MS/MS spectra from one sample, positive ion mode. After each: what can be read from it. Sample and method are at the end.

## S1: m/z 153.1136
54.0343  5 "C3H4N+ (C4H9N3 lost)"
56.0500  10 "C3H6N+ (C4H7N3 lost)"
58.0656  7 "C3H8N+ (C4H5N3 lost)"
59.0608  12 "C2H7N2+ (C5H6N2 lost)"
67.0294  3
68.0498  13 "C4H6N+ (C3H7N3 lost)"
69.0450  5 "C3H5N2+ (C4H8N2 lost)"
70.0654  23 "C4H8N+ (C3H5N3 lost)"
71.0607  15 "C3H7N2+ (C4H6N2 lost)"
72.0810  8 "C4H10N+ (C3H3N3 lost)"
81.0448  4 "C4H5N2+ (C3H8N2 lost)"
83.0605  16 "C4H7N2+ (C3H6N2 lost)"
85.0760  12 "C4H9N2+ (C3H4N2 lost)"
94.0652  4 "C6H8N+ (CH5N3 lost)"
95.0604  37 "C5H7N2+ (C2H6N2 lost)"
96.0808  3
97.0761  15 "C5H9N2+ (C2H4N2 lost)"
109.0762  18 "C6H9N2+ (CH4N2 lost)"
110.0714  34 "C5H8N3+ (C2H5N lost)"
111.0792  32
111.0918  44 "C6H11N2+ (CH2N2 lost)"
112.0870  100 "C5H10N3+ (C2H3N lost)"
112.1122  11
113.0710  3
113.0904  7
113.1074  7 "C6H13N2+ (CN2 lost)"
114.1028  6 "C5H12N3+ (C2HN lost)"
117.9597  3
122.0714  15 "C6H8N3+ (CH5N lost)"
124.0871  5 "C6H10N3+ (CH3N lost)"
126.1027  4 "C6H12N3+ (HCN lost)"
127.0504  3
136.0872  47 "C7H10N3+ (NH3 lost)"
137.1078  6
138.1028  6
153.1136  52 "C7H13N4+ (precursor)"
The ion is C7H13N4+. (p = 1.00). Elutes at 8.2 min.

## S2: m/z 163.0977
54.0343  48 "C3H4N+ (C5H7N3 lost)"
80.0370  9
81.0448  41 "C4H5N2+ (C4H6N2 lost)"
82.0527  48
83.0605  6 "C4H7N2+ (C4H4N2 lost)"
95.0604  8 "C5H7N2+ (C3H4N2 lost)"
97.0761  14 "C5H9N2+ (C3H2N2 lost)"
107.0604  5 "C6H7N2+ (C2H4N2 lost)"
120.0558  4 "C6H6N3+ (C2H5N lost)"
121.0636  12 "C6H7N3+•"
121.0761  4 "C7H9N2+ (CH2N2 lost)"
122.0714  100 "C6H8N3+ (C2H3N lost)"
123.0748  6
123.0791  41 "C6H9N3+•"
124.0871  7 "C6H10N3+ (C2HN lost)"
136.0872  42 "C7H10N3+ (HCN lost)"
140.0821  11
148.0871  7
163.0978  76 "C8H11N4+ (precursor)"
The ion is C8H11N4+. (p = 1.00). Elutes at 8.2 min.

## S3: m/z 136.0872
54.0343  8 "C3H4N+ (C4H6N2 lost)"
55.0296  4 "C2H3N2+ (C5H7N lost)"
55.0422  11
56.0500  11 "C3H6N+ (C4H4N2 lost)"
59.0608  2
67.0295  2 "C3H3N2+ (C4H7N lost)"
68.0498  12 "C4H6N+ (C3H4N2 lost)"
69.0450  4 "C3H5N2+ (C4H5N lost)"
70.0291  1
70.0654  2
79.0292  2
81.0449  4 "C4H5N2+ (C3H5N lost)"
83.0605  3 "C4H7N2+ (C3H3N lost)"
93.0448  15 "C5H5N2+ (C2H5N lost)"
94.0526  9 "C5H6N2+•"
95.0604  50 "C5H7N2+ (C2H3N lost)"
96.0556  12 "C4H6N3+ (C3H4 lost)"
96.0682  41
97.0396  2
97.0635  2
97.0716  3
97.0761  6 "C5H9N2+ (C2HN lost)"
107.0606  2
108.0557  3 "C5H6N3+ (C2H4 lost)"
108.0682  7 "C6H8N2+•"
109.0762  45 "C6H9N2+ (HCN lost)"
110.0713  4 "C5H8N3+ (C2H2 lost)"
110.0795  3
111.0554  14
119.0605  2 "C7H7N2+ (NH3 lost)"
120.0558  3 "C6H6N3+ (CH4 lost)"
121.0761  2
134.0715  15
136.0873  100 "C7H10N3+ (precursor)"
The ion is C7H10N3+. (p = 0.94). Elutes at 8.2 min.

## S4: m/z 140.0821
56.0499  9 "C3H6N+ (C3H4N2O lost)"
57.0452  5 "C2H5N2+ (C4H5NO lost)"
57.9352  4
58.0292  7 "C2H4NO+ (C4H6N2 lost)"
58.0656  13 "C3H8N+ (C3H2N2O lost)"
59.0608  14 "C2H7N2+ (C4H3NO lost)"
60.0448  4 "C2H6NO+ (C4H4N2 lost)"
70.0654  8 "C4H8N+ (C2H2N2O lost)"
71.0607  9 "C3H7N2+ (C3H3NO lost)"
72.0811  4 "C4H10N+ (C2N2O lost)"
74.0967  37
81.0448  5 "C4H5N2+ (C2H5NO lost)"
82.0653  14 "C5H8N+ (CH2N2O lost)"
83.0605  6 "C4H7N2+ (C2H3NO lost)"
95.0604  26 "C5H7N2+ (CH3NO lost)"
96.0807  4
97.0761  10 "C5H9N2+ (HNCO lost)"
98.0713  100 "C4H8N3+ (C2H2O lost)"
98.0964  17
98.9613  6
99.0554  13 "C4H7N2O+ (C2H3N lost)"
99.0747  4
99.0804  6
99.0917  29
100.0506  5 "C3H6N3O+ (C3H4 lost)"
100.0757  5 "C5H10NO+ (CN2 lost)"
100.0868  6
100.1120  4
111.0918  4
112.0871  5 "C5H10N3+ (CO lost)"
116.9720  26
118.9676  5
121.0398  6
122.0714  44 "C6H8N3+ (H2O lost)"
123.0918  9
140.0822  35 "C6H10N3O+ (precursor)"
Ion C6H10N3O+, likely [M+H]+ of C6H9N3O; structure open. (p = 0.91). Elutes at 8.2 min.

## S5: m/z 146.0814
55.0184  9 "C3H3O+ (C3H9NO2 lost)"
55.0547  12 "C4H7+ (C2H5NO3 lost)"
57.0340  10 "C3H5O+ (C3H7NO2 lost)"
67.0546  11 "C5H7+ (CH5NO3 lost)"
71.0494  26 "C4H7O+ (C2H5NO2 lost)"
72.0447  24 "C3H6NO+ (C3H6O2 lost)"
72.0811  32 "C4H10N+ (C2H2O3 lost)"
80.0497  26 "C5H6N+ (CH6O3 lost)"
81.0337  99 "C5H5O+ (CH7NO2 lost)"
82.0652  44 "C5H8N+ (CH2O2 + H2O lost)"
83.0493  73 "C5H7O+ (CH5NO2 lost)"
84.0446  22 "C4H6NO+ (C2H6O2 lost)"
84.0809  14 "C5H10N+ (CH2O3 lost)"
85.0285  17 "C4H5O2+ (C2H7NO lost)"
86.0602  13 "C4H8NO+ (C2H4O2 lost)"
88.9527  12
97.0077  12
98.0600  11 "C5H8NO+ (CH4O2 lost)"
99.0441  100 "C5H7O2+ (CH5NO lost)"
100.0474  20
100.0758  19 "C5H10NO+ (CH2O2 lost)"
100.1121  57
101.1155  9
110.0602  68 "C6H8NO+ (2 H2O lost)"
111.0442  71 "C6H7O2+ (H2O + NH3 lost)"
118.0653  10
118.9676  9
123.9647  15
127.0392  19
128.0195  19
128.0709  99 "C6H10NO2+ (H2O lost)"
128.9712  10
129.0549  52 "C6H9O3+ (NH3 lost)"
129.0741  13
130.0083  11
146.0814  88 "C6H12NO3+ (precursor)"
Ion C6H12NO3+, likely [M+H]+ of C6H11NO3; structure open. (p = 0.79). Elutes at 9.2 min.

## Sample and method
Species: Lactobacillus gasseri
Acquired on: Q Exactive
Study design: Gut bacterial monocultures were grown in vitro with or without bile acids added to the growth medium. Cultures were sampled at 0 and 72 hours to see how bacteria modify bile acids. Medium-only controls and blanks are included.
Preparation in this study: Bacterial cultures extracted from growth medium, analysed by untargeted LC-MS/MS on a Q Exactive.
This injection: time: 0 h; treatment: no bile acids (control); material: bacterial culture; strain: G000014425 | Lactobacillus gasseri ATCC 33323 = JCM 1131
Title: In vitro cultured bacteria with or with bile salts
Keywords: Bile acids, Mono-culture
